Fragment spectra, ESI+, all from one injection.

{"spectrumId": "S1", "precursor": 413.3400, "chargeState": "1+", "masses": [95.0854,109.1003,145.1007,147.0805,158.0725,173.0958,175.1113,187.1113,191.1062,213.1272,215.1423,395.3305,413.3401], "heights": [6,3,4,4,3,100,23,4,79,6,5,15,52], "ann": ["C7H11+","","C11H13+","C10H11O+","","C12H13O+","C12H15O+","C13H15O+","C12H15O2+","C15H17O+","C15H19O+","C28H43O+ (H2O lost)","C28H45O2+ precursor"]}
Assignment: Ion C28H45O2+, likely [M+H]+ of C28H44O2; structure open. Likely class: Steroids and steroid derivatives. Confidence 0.98. RT 17.2 min.
Chance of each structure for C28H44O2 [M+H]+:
- 20% CC(C)C(C)CCC(C)C1CCC2C3=C(CCC21C)C1(C)CCC(O)CC1=CC3=O (in silico)
- 80% not listed

{"spectrumId": "S2", "precursor": 413.3402, "chargeState": "1+", "masses": [95.0856,109.1010,145.1007,158.0732,173.0956,175.1114,187.1125,191.1062,213.1274,227.1427,241.1585,395.3306,413.3406], "heights": [6,3,6,3,100,23,5,85,6,4,5,23,77], "ann": ["C7H11+","","C11H13+","","C12H13O+","C12H15O+","C13H15O+","C12H15O2+","C15H17O+","C16H19O+","C17H21O+","C28H43O+ (H2O lost)","C28H45O2+ precursor"]}
Assignment: Ion C28H45O2+, likely [M+H]+ of C28H44O2; structure open. Likely class: Steroids and steroid derivatives. Confidence 0.98. RT 17.3 min.
Chance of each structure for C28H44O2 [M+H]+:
- 20% CC(C)C(C)CCC(C)C1CCC2C3=C(CCC21C)C1(C)CCC(O)CC1=CC3=O (in silico)
- 80% not listed

{"spectrumId": "S3", "precursor": 413.3399, "chargeState": "1+", "masses": [83.0853,95.0851,109.1009,145.1010,147.0805,158.0722,173.0957,175.1114,187.1115,191.1063,199.1119,201.1274,213.1270,215.1424,227.1425,241.1586,395.3301,413.3404], "heights": [2,5,3,6,4,3,100,24,5,83,3,4,5,4,4,4,18,60], "ann": ["","C7H11+","C8H13+","C11H13+","C10H11O+","","C12H13O+","C12H15O+","C13H15O+","C12H15O2+","C14H15O+","C14H17O+","C15H17O+","C15H19O+","C16H19O+","C17H21O+","C28H43O+ (H2O lost)","C28H45O2+ precursor"]}
Assignment: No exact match. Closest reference: Ergosterol peroxide, CC(C)C(C)C=CC(C)C1CCC2C1(C)CCC1C23C=CC2(CC(O)CCC12C)OO3 ([M+H-H2O]+ 411.3258), shifted by +2.0157 (+H2). (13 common, 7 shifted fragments) Ion formula C28H45O2+. Probably two more hydrogens (a reduced form); the site is not known. The formula is firmer than the structure. RT 17.4 min.

{"spectrumId": "S4", "precursor": 413.3402, "chargeState": "1+", "masses": [95.0850,109.1008,145.1008,147.0799,158.0723,173.0955,175.1109,187.1113,191.1060,201.1266,213.1262,215.1428,227.1422,241.1572,395.3301,413.3401], "heights": [5,3,6,4,3,100,23,5,81,4,6,4,4,5,17,58], "ann": ["C7H11+","C8H13+","C11H13+","C10H11O+","","C12H13O+","C12H15O+","C13H15O+","C12H15O2+","C14H17O+","C15H17O+","C15H19O+","C16H19O+","C17H21O+","C28H43O+ (H2O lost)","C28H45O2+ precursor"]}
Assignment: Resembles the [M+H-H2O]+ spectrum of Ergosterol peroxide (CC(C)C(C)C=CC(C)C1CCC2C1(C)CCC1C23C=CC2(CC(O)CCC12C)OO3, m/z 411.3258); the precursor differs by +H2. 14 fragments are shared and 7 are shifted. Ion formula C28H45O2+. Most simply two more hydrogens (a reduced form), position undetermined. The link is tentative. RT 17.4 min.

{"spectrumId": "S5", "precursor": 413.3404, "chargeState": "1+", "masses": [95.0851,97.1007,109.1010,145.1010,147.0804,149.0961,158.0726,173.0959,175.1115,187.1116,191.1064,199.1118,201.1272,213.1275,215.1426,227.1429,241.1587,395.3306,413.3411], "heights": [5,3,3,6,4,2,2,100,24,5,83,3,4,6,4,4,4,18,56], "ann": ["C7H11+","","","C11H13+","C10H11O+","","","C12H13O+","C12H15O+","C13H15O+","C12H15O2+","","","C15H17O+","C15H19O+","C16H19O+","C17H21O+","C28H43O+ (H2O lost)","C28H45O2+ precursor"]}
Assignment: Ion formula C28H45O2+; adduct and structure open. Confidence 1.00. RT 17.4 min.

{"spectrumId": "S6", "precursor": 413.3401, "chargeState": "1+", "masses": [95.0855,145.1013,173.0957,175.1118,191.1064,213.1279,395.3306,413.3412], "heights": [5,8,100,25,85,6,27,79], "ann": ["C7H11+","C11H13+","C12H13O+","C12H15O+","C12H15O2+","C15H17O+","C28H43O+ (H2O lost)","C28H45O2+ precursor"]}
Assignment: Ion C28H45O2+, likely [M+H]+ of C28H44O2; structure open. Likely class: Steroids and steroid derivatives. Confidence 0.98. RT 17.7 min.
Chance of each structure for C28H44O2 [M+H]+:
- 20% CC(C)C(C)CCC(C)C1CCC2C3=C(CCC21C)C1(C)CCC(O)CC1=CC3=O (in silico)
- 80% not listed

{"spectrumId": "S7", "precursor": 397.3448, "chargeState": "1+", "masses": [69.0692,81.0694,95.0852,109.1009,119.0854,131.0852,145.1001,157.1004,159.1160,171.1160,183.1159,185.1317,197.1321,211.1473,225.1634,379.3350,397.3448], "heights": [5,15,18,13,7,10,17,33,20,22,23,21,27,33,24,43,100], "ann": ["C5H9+","C6H9+","C7H11+","C8H13+","C9H11+","C10H11+","C11H13+","C12H13+","C12H15+","C13H15+","C14H15+","C14H17+","C15H17+","C16H19+","C17H21+","C28H43+ (H2O lost)","C28H45O+ precursor"]}
Assignment: Ion formula C28H45O+; adduct and structure open. Confidence 0.99. RT 18.1 min.
Chance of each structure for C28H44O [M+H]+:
- 10% Cc1c2c(cc3c1CCC1(C)C3CCC1C(C)CCC(C)C(C)C)CC(O)CC2
- 90% not listed

{"spectrumId": "S8", "precursor": 607.4341, "chargeState": "1+", "masses": [81.0696,93.0691,105.0693,109.1004,119.0849,133.1001,147.1158,149.1327,161.1320,163.1482,173.1316,175.1485,185.1310,199.1468,213.1632,241.1940,331.2263,333.2416,607.4341], "heights": [13,16,16,13,16,16,15,9,16,9,15,12,8,5,7,12,18,47,100], "ann": ["C6H9+","C7H9+","C8H9+","C8H13+","C9H11+","C10H13+","C11H15+","C11H17+","C12H17+","C12H19+","C13H17+","C13H19+","C14H17+","C15H19+","C16H21+","C18H25+","C21H31O3+","C21H33O3+","C39H59O5+ precursor"]}
Assignment: Tentative composition C39H59O5+. RT 18.2 min.

{"spectrumId": "S9", "precursor": 397.3449, "chargeState": "1+", "masses": [69.0685,81.0691,97.1002,109.1007,119.0849,133.1004,157.1006,171.1159,173.1324,183.1161,185.1317,197.1322,199.1474,211.1481,213.1637,225.1639,231.1737,253.1940,337.2873,379.3354,395.3304,397.3459], "heights": [3,12,11,4,4,6,22,12,8,17,16,16,18,31,14,16,5,10,4,43,11,100], "ann": ["","C6H9+","C7H13+","C8H13+","C9H11+","C10H13+","C12H13+","C13H15+","C13H17+","C14H15+","C14H17+","C15H17+","C15H19+","C16H19+","C16H21+","C17H21+","C16H23O+","C19H25+","C25H37+ (C3H8O lost)","C28H43+ (H2O lost)","","C28H45O+ precursor"]}
Assignment: Ion formula C28H45O+; adduct and structure open. Confidence 1.00. RT 18.3 min.

{"spectrumId": "S10", "precursor": 379.3347, "chargeState": "1+", "masses": [81.0688,109.1007,142.0773,157.1007,159.1159,197.1325,379.3351], "heights": [18,4,7,64,23,9,100], "ann": ["C6H9+","C8H13+","C11H10+•","C12H13+","C12H15+","C15H17+","C28H43+ precursor"]}
Assignment: Tentative composition C28H43+. Confidence 0.77. RT 18.4 min.

{"spectrumId": "S11", "precursor": 607.4335, "chargeState": "1+", "masses": [81.0692,93.0691,105.0693,121.1004,133.1004,135.1166,147.1166,149.1319,161.1316,173.1315,185.1320,199.1474,215.1790,241.1950,257.1892,331.2253,333.2418,607.4338], "heights": [13,16,17,14,18,10,12,6,18,14,7,6,10,10,15,17,44,100], "ann": ["C6H9+","C7H9+","C8H9+","C9H13+","C10H13+","C10H15+","C11H15+","C11H17+","C12H17+","C13H17+","C14H17+","C15H19+","C16H23+","C18H25+","C18H25O+","C21H31O3+","C21H33O3+","C39H59O5+ precursor"]}
Assignment: Tentative composition C39H59O5+. RT 18.4 min.

{"spectrumId": "S12", "precursor": 766.5713, "chargeState": "1+", "masses": [86.0959,124.9993,184.0732,185.0762,393.2974,766.5734], "heights": [5,4,100,7,4,23], "ann": ["C5H12N+","","C5H15NO4P+","","","C44H81NO7P+ precursor"]}
Assignment: Level 3: PC O-36:5 | C44H80NO7P | [M+H]+. RT 18.6 min.

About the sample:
Source: Orbicella faveolata
Mass spectrometer: impact II
Preparation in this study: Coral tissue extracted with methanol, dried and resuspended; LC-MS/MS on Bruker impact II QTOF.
Run details: time: Fall; material: coral tissue extract
Data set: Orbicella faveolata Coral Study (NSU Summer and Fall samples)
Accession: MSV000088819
